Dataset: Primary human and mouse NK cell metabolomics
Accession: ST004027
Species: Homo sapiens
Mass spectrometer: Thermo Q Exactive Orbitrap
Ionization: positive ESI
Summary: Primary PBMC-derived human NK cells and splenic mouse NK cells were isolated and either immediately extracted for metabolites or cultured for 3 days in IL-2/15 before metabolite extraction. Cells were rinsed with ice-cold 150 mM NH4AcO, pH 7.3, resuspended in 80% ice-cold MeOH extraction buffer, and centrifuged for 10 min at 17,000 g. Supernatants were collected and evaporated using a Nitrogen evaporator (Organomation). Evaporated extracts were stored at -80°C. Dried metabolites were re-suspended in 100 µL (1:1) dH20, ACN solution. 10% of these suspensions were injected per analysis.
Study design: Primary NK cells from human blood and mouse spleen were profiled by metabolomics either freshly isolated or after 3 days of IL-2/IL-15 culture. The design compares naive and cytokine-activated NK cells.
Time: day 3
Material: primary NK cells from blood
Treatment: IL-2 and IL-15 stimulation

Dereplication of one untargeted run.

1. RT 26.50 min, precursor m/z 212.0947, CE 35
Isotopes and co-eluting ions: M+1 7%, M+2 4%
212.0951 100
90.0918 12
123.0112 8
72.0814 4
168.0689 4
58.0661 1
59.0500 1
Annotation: The ion is C7H18NO4S+. Likely class: Organic sulfonic acids and derivatives.
Peak formulas, by exact mass: 58.0661: C3H8N+; 59.0500: C3H7O+; 72.0814: C4H10N+; 90.0918: C4H12NO+; 123.0112: C3H7O3S+ loss of C4H11NO; 168.0689: C5H14NO3S+ loss of C2H4O; 212.0951: precursor

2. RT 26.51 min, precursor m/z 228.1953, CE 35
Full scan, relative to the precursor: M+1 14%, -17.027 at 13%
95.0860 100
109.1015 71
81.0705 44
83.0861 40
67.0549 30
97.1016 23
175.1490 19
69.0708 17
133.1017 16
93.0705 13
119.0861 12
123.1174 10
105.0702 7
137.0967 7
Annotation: The ion is C13H26NO2+.
Peak formulas, by exact mass: 67.0549: C5H7+; 69.0708: C5H9+; 81.0705: C6H9+; 83.0861: C6H11+; 93.0705: C7H9+; 95.0860: C7H11+; 97.1016: C7H13+; 105.0702: C8H9+; 109.1015: C8H13+; 119.0861: C9H11+; 123.1174: C9H15+; 133.1017: C10H13+ loss of C3H13NO2; 175.1490: C13H19+ loss of 2 H2O + NH3

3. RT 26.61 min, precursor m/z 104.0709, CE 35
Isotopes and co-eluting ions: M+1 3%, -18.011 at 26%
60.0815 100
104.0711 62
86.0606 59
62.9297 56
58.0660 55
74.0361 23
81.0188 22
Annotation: Likely formula C4H9NO2 ([M+H]+, ion C4H10NO2+). Likely class: Carboxylic acids and derivatives.
Peak formulas, by exact mass: 58.0660: C3H8N+ loss of CH2O2; 60.0815: C3H10N+ loss of CO2; 86.0606: C4H8NO+ loss of H2O; 104.0711: precursor
Candidates for C4H9NO2 [M+H]+, with the chance of each: 3-aminoisobutanoic acid, CC(CN)C(=O)O (0.22); not listed (0.78)

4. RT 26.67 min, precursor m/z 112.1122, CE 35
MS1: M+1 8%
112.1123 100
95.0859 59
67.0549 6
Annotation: The ion is C7H14N+.
Peak formulas, by exact mass: 67.0549: C5H7+ loss of C2H7N; 95.0859: C7H11+ loss of NH3; 112.1123: precursor

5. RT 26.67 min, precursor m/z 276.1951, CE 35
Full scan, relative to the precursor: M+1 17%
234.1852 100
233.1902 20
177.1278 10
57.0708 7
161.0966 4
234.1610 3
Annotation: The ion is C17H26NO2+.
Peak formulas, by exact mass: 57.0708: C4H9+; 177.1278: C12H17O+ loss of C5H9NO; 233.1902: C16H25O+ loss of HNCO; 234.1852: C15H24NO+ loss of C2H2O

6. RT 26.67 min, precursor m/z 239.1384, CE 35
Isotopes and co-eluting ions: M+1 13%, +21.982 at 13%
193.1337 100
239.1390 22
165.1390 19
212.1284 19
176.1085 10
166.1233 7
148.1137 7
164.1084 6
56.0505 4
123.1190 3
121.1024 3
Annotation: The ion is C12H19N2O3+. Likely class: Carboxylic acids and derivatives.
Peak formulas, by exact mass: 148.1137: C10H14N+ loss of C2H5NO3; 164.1084: C10H14NO+ loss of C2H5NO2; 165.1390: C10H17N2+ loss of C2H2O3; 166.1233: C10H16NO+ loss of C2H3NO2; 176.1085: C11H14NO+ loss of CH5NO2; 193.1337: C11H17N2O+ loss of CH2O2; 212.1284: C11H18NO3+ loss of HCN; 239.1390: precursor
Candidates for C12H18N2O3 [M+H]+, with the chance of each: O=C(O)C1C2CNCC(C2)C2CCCC(=O)N21 (0.04); 2-amino-6-(2-formyl-5-methylpyrrol-1-yl)hexanoic acid, Cc1ccc(C=O)n1CCCCC(N)C(=O)O (in silico) (0.04); O=C(O)C1CC2(CN1)CC1(CCCC1)NC2=O (0.03); not listed (0.89)

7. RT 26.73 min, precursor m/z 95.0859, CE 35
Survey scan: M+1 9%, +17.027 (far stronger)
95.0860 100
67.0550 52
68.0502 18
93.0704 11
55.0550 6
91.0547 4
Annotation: The ion is C7H11+.
Peak formulas, by exact mass: 55.0550: C4H7+ loss of C3H4; 67.0550: C5H7+ loss of C2H4; 95.0860: precursor

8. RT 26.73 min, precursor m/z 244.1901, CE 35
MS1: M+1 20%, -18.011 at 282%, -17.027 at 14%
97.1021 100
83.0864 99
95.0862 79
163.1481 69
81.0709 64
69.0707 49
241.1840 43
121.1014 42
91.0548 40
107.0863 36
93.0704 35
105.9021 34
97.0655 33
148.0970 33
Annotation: The ion is C13H26NO3+.
Peak formulas, by exact mass: 69.0707: C5H9+; 81.0709: C6H9+; 83.0864: C6H11+; 91.0548: C7H7+; 93.0704: C7H9+; 95.0862: C7H11+; 97.0655: C6H9O+; 97.1021: C7H13+; 107.0863: C8H11+; 121.1014: C9H13+; 148.0970: C6H14NO3+ loss of C7H12; 163.1481: C12H19+ loss of CH7NO3

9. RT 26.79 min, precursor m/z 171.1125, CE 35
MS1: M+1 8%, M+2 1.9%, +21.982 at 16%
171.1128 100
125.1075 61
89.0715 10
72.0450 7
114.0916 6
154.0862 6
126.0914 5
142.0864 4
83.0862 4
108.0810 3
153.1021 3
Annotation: The ion is C8H15N2O2+.
Peak formulas, by exact mass: 72.0450: C3H6NO+ loss of C5H9NO; 83.0862: C6H11+ loss of C2H4N2O2; 89.0715: C3H9N2O+ loss of C5H6O; 108.0810: C7H10N+ loss of CH5NO2; 114.0916: C6H12NO+ loss of C2H3NO; 125.1075: C7H13N2+ loss of CH2O2; 126.0914: C7H12NO+ loss of CH3NO; 142.0864: C7H12NO2+ loss of CH3N; 153.1021: C8H13N2O+ loss of H2O; 154.0862: C8H12NO2+ loss of NH3; 171.1128: precursor

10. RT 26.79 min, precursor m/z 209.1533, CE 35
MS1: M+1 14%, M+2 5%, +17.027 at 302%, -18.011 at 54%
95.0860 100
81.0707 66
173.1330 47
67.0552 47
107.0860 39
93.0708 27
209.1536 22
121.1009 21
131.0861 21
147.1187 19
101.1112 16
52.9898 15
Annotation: The ion is C13H21O2+.
Peak formulas, by exact mass: 67.0552: C5H7+; 81.0707: C6H9+; 93.0708: C7H9+; 95.0860: C7H11+; 107.0860: C8H11+; 121.1009: C9H13+ loss of C4H8O2; 131.0861: C10H11+ loss of C3H10O2; 173.1330: C13H17+ loss of 2 H2O; 209.1536: precursor

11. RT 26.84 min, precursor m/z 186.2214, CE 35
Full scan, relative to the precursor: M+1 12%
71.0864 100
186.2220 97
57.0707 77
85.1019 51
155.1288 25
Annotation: The ion is C12H28N+. Likely class: Organonitrogen compounds.
Peak formulas, by exact mass: 57.0707: C4H9+; 71.0864: C5H11+; 85.1019: C6H13+; 186.2220: precursor

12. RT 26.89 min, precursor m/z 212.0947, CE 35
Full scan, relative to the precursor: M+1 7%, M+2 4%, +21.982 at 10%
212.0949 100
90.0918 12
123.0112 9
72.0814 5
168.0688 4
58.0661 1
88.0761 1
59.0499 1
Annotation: The ion is C7H18NO4S+. Likely class: Organic sulfonic acids and derivatives.
Peak formulas, by exact mass: 58.0661: C3H8N+; 59.0499: C3H7O+; 72.0814: C4H10N+; 88.0761: C4H10NO+; 90.0918: C4H12NO+; 123.0112: C3H7O3S+ loss of C4H11NO; 168.0688: C5H14NO3S+ loss of C2H4O; 212.0949: precursor

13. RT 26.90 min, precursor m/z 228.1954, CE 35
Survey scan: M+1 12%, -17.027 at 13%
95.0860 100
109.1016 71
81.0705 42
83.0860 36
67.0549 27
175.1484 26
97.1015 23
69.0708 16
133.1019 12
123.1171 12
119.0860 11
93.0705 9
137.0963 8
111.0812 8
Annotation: The ion is C13H26NO2+.
Peak formulas, by exact mass: 67.0549: C5H7+; 69.0708: C5H9+; 81.0705: C6H9+; 83.0860: C6H11+; 93.0705: C7H9+; 95.0860: C7H11+; 97.1015: C7H13+; 109.1016: C8H13+; 111.0812: C7H11O+; 119.0860: C9H11+; 123.1171: C9H15+; 133.1019: C10H13+ loss of C3H13NO2; 175.1484: C13H19+ loss of 2 H2O + NH3

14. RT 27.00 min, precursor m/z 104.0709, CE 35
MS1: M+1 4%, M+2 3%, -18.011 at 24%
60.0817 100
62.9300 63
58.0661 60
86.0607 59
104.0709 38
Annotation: The ion is C4H10NO2+.
Peak formulas, by exact mass: 58.0661: C3H8N+ loss of CH2O2; 60.0817: C3H10N+ loss of CO2; 86.0607: C4H8NO+ loss of H2O; 104.0709: precursor

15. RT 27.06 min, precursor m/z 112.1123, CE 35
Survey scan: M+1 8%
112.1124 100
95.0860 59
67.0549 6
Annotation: The ion is C7H14N+.
Peak formulas, by exact mass: 67.0549: C5H7+ loss of C2H7N; 95.0860: C7H11+ loss of NH3; 112.1124: precursor

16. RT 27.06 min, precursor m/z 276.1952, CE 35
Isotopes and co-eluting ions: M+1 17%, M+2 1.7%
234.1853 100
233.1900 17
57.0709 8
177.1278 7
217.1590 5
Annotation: The ion is C17H26NO2+.
Peak formulas, by exact mass: 57.0709: C4H9+; 177.1278: C12H17O+ loss of C5H9NO; 217.1590: C15H21O+ loss of C2H5NO; 233.1900: C16H25O+ loss of HNCO; 234.1853: C15H24NO+ loss of C2H2O

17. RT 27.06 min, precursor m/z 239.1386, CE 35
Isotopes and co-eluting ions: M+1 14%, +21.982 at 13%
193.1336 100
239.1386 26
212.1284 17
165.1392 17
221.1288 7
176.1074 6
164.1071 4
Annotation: The ion is C12H19N2O3+. Likely class: Carboxylic acids and derivatives.
Peak formulas, by exact mass: 165.1392: C10H17N2+ loss of C2H2O3; 176.1074: C11H14NO+ loss of CH5NO2; 193.1336: C11H17N2O+ loss of CH2O2; 212.1284: C11H18NO3+ loss of HCN; 221.1288: C12H17N2O2+ loss of H2O; 239.1386: precursor
Candidates for C12H18N2O3 [M+H]+, with the chance of each: O=C(O)C1C2CNCC(C2)C2CCCC(=O)N21 (0.04); 2-amino-6-(2-formyl-5-methylpyrrol-1-yl)hexanoic acid, Cc1ccc(C=O)n1CCCCC(N)C(=O)O (in silico) (0.04); O=C(O)C1CC2(CN1)CC1(CCCC1)NC2=O (0.03); not listed (0.89)

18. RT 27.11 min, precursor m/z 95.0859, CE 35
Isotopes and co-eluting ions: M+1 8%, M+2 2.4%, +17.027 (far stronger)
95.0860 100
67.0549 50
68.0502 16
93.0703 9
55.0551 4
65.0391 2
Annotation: The ion is C7H11+.
Peak formulas, by exact mass: 55.0551: C4H7+ loss of C3H4; 65.0391: C5H5+ loss of C2H6; 67.0549: C5H7+ loss of C2H4; 95.0860: precursor

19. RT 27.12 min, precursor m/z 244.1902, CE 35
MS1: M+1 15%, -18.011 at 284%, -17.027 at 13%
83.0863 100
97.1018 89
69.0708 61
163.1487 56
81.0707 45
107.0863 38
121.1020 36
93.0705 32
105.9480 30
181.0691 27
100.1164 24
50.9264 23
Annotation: The ion is C13H26NO3+.
Peak formulas, by exact mass: 69.0708: C5H9+; 81.0707: C6H9+; 83.0863: C6H11+; 93.0705: C7H9+; 97.1018: C7H13+; 107.0863: C8H11+; 121.1020: C9H13+; 163.1487: C12H19+ loss of CH7NO3

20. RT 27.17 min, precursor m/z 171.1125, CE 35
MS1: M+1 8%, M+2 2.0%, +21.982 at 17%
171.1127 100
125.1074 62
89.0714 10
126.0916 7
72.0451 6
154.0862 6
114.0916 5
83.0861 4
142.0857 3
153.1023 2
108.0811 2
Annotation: The ion is C8H15N2O2+.
Peak formulas, by exact mass: 72.0451: C3H6NO+ loss of C5H9NO; 83.0861: C6H11+ loss of C2H4N2O2; 89.0714: C3H9N2O+ loss of C5H6O; 114.0916: C6H12NO+ loss of C2H3NO; 125.1074: C7H13N2+ loss of CH2O2; 126.0916: C7H12NO+ loss of CH3NO; 142.0857: C7H12NO2+ loss of CH3N; 154.0862: C8H12NO2+ loss of NH3; 171.1127: precursor

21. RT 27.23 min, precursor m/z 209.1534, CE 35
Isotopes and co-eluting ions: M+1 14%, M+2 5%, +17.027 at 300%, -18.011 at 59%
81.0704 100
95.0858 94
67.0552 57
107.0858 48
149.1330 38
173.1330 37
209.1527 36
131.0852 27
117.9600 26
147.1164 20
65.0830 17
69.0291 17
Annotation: The ion is C13H21O2+.
Peak formulas, by exact mass: 67.0552: C5H7+; 81.0704: C6H9+; 95.0858: C7H11+; 107.0858: C8H11+; 131.0852: C10H11+ loss of C3H10O2; 147.1164: C11H15+ loss of C2H6O2; 149.1330: C11H17+ loss of C2H4O2; 173.1330: C13H17+ loss of 2 H2O; 209.1527: precursor

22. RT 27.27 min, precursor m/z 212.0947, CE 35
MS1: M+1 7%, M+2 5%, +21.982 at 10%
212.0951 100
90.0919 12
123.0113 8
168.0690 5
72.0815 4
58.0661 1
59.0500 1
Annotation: The ion is C7H18NO4S+. Likely class: Organic sulfonic acids and derivatives.
Peak formulas, by exact mass: 58.0661: C3H8N+; 59.0500: C3H7O+; 72.0815: C4H10N+; 90.0919: C4H12NO+; 123.0113: C3H7O3S+ loss of C4H11NO; 168.0690: C5H14NO3S+ loss of C2H4O; 212.0951: precursor

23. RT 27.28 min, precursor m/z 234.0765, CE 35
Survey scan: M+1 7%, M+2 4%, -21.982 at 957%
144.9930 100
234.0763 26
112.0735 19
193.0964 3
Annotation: The ion is C7H17NNaO4S+. Another ion of the same compound would help confirm this.
Peak formulas, by exact mass: 112.0735: C4H11NNaO+; 144.9930: C3H6NaO3S+ loss of C4H11NO; 234.0763: precursor

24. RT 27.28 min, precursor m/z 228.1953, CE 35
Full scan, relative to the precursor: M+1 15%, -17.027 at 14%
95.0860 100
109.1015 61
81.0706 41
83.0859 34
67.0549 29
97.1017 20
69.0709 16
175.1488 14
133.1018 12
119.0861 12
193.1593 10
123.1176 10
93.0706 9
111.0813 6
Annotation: The ion is C13H26NO2+.
Peak formulas, by exact mass: 67.0549: C5H7+; 69.0709: C5H9+; 81.0706: C6H9+; 83.0859: C6H11+; 93.0706: C7H9+; 95.0860: C7H11+; 97.1017: C7H13+; 109.1015: C8H13+; 111.0813: C7H11O+; 119.0861: C9H11+; 123.1176: C9H15+; 133.1018: C10H13+ loss of C3H13NO2; 175.1488: C13H19+ loss of 2 H2O + NH3; 193.1593: C13H21O+ loss of H2O + NH3

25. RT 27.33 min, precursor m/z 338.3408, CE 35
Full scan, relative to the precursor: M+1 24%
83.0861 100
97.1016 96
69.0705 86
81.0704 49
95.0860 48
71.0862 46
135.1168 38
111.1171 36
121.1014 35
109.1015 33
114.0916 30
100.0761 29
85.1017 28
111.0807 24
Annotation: [M+H]+ of FA 22:1 amide, C22H43NO; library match, given at the level the spectrum supports. Belongs to fatty acid amide.
Peak formulas, by exact mass: 69.0705: C5H9+; 71.0862: C5H11+; 81.0704: C6H9+; 83.0861: C6H11+; 85.1017: C6H13+; 95.0860: C7H11+; 97.1016: C7H13+; 100.0761: C5H10NO+; 109.1015: C8H13+; 111.0807: C7H11O+; 111.1171: C8H15+; 114.0916: C6H12NO+; 121.1014: C9H13+; 135.1168: C10H15+

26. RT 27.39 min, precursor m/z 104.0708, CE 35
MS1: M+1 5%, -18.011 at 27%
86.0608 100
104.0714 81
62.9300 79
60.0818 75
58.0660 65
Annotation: The ion is C4H10NO2+.
Peak formulas, by exact mass: 58.0660: C3H8N+ loss of CH2O2; 60.0818: C3H10N+ loss of CO2; 86.0608: C4H8NO+ loss of H2O; 104.0714: precursor

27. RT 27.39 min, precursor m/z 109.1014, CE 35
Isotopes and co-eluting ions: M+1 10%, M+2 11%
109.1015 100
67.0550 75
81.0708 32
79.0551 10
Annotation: The ion is C8H13+.
Peak formulas, by exact mass: 67.0550: C5H7+ loss of C3H6; 79.0551: C6H7+ loss of C2H6; 81.0708: C6H9+ loss of C2H4; 109.1015: precursor

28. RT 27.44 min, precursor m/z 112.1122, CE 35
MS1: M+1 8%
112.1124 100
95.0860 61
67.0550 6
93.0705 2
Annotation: The ion is C7H14N+.
Peak formulas, by exact mass: 67.0550: C5H7+ loss of C2H7N; 95.0860: C7H11+ loss of NH3; 112.1124: precursor

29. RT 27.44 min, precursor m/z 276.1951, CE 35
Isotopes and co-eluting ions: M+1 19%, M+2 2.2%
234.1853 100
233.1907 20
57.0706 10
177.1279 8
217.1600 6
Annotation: The ion is C17H26NO2+.
Peak formulas, by exact mass: 57.0706: C4H9+; 177.1279: C12H17O+ loss of C5H9NO; 217.1600: C15H21O+ loss of C2H5NO; 233.1907: C16H25O+ loss of HNCO; 234.1853: C15H24NO+ loss of C2H2O

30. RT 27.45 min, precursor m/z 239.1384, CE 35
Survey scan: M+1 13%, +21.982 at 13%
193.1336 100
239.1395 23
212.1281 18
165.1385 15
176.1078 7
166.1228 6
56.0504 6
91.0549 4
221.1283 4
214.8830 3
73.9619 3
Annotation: The ion is C12H19N2O3+. Likely class: Carboxylic acids and derivatives.
Peak formulas, by exact mass: 56.0504: C3H6N+; 91.0549: C7H7+; 165.1385: C10H17N2+ loss of C2H2O3; 166.1228: C10H16NO+ loss of C2H3NO2; 176.1078: C11H14NO+ loss of CH5NO2; 193.1336: C11H17N2O+ loss of CH2O2; 212.1281: C11H18NO3+ loss of HCN; 221.1283: C12H17N2O2+ loss of H2O; 239.1395: precursor
Candidates for C12H18N2O3 [M+H]+, with the chance of each: O=C(O)C1C2CNCC(C2)C2CCCC(=O)N21 (0.04); 2-amino-6-(2-formyl-5-methylpyrrol-1-yl)hexanoic acid, Cc1ccc(C=O)n1CCCCC(N)C(=O)O (in silico) (0.04); O=C(O)C1CC2(CN1)CC1(CCCC1)NC2=O (0.03); not listed (0.89)

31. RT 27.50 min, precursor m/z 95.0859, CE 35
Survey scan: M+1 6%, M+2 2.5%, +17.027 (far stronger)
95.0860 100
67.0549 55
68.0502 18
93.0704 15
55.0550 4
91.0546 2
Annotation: The ion is C7H11+.
Peak formulas, by exact mass: 55.0550: C4H7+ loss of C3H4; 67.0549: C5H7+ loss of C2H4; 95.0860: precursor

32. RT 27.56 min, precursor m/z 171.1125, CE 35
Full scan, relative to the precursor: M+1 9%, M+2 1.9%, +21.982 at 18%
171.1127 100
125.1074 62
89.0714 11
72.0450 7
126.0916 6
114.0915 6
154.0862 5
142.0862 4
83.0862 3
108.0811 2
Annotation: The ion is C8H15N2O2+.
Peak formulas, by exact mass: 72.0450: C3H6NO+ loss of C5H9NO; 83.0862: C6H11+ loss of C2H4N2O2; 89.0714: C3H9N2O+ loss of C5H6O; 114.0915: C6H12NO+ loss of C2H3NO; 125.1074: C7H13N2+ loss of CH2O2; 126.0916: C7H12NO+ loss of CH3NO; 142.0862: C7H12NO2+ loss of CH3N; 154.0862: C8H12NO2+ loss of NH3; 171.1127: precursor

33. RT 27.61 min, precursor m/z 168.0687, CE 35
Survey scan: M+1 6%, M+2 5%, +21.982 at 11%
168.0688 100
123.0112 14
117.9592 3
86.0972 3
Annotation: The ion is C5H14NO3S+. Likely class: Organic sulfonic acids and derivatives. Possibly formed in the source.
Peak formulas, by exact mass: 86.0972: C5H12N+ loss of H2O3S; 123.0112: C3H7O3S+ loss of C2H7N; 168.0688: precursor
